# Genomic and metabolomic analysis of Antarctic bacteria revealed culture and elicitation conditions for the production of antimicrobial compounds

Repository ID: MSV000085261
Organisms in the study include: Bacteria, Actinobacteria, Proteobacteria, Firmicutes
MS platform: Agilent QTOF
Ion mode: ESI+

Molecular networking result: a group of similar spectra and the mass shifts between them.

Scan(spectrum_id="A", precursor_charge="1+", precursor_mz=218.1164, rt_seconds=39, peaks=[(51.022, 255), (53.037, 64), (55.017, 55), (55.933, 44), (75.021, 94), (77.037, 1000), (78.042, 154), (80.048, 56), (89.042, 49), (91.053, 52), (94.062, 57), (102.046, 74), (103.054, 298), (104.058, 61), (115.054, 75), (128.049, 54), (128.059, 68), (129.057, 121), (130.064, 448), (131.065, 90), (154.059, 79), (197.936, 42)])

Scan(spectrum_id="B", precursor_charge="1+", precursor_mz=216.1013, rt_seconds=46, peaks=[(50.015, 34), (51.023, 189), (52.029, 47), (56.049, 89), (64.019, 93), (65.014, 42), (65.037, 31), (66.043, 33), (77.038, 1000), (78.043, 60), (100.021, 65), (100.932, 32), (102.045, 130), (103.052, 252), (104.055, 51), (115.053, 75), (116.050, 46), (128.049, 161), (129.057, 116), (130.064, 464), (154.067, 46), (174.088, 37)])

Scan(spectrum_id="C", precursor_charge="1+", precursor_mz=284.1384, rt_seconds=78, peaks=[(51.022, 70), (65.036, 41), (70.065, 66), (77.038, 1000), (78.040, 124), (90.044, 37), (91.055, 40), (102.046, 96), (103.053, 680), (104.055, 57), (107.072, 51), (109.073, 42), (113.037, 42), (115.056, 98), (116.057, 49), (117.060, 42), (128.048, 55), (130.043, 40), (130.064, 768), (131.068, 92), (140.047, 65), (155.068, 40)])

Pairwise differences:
B to C: +68.037, +C3H4N2
B to A: +2.015, +H2

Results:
C: Level 3: C16H17N3O2 | [M+H]+ | cyclo(L-Trp-L-Pro) or isomer | O=C1NC(Cc2c[nH]c3ccccc23)C(=O)N2CCCC12
B: Best ion formula, uncertain: C13H14NO2+.
A: Likely formula C13H15NO2 ([M+H]+, ion C13H16NO2+). Class: Indoles and derivatives.
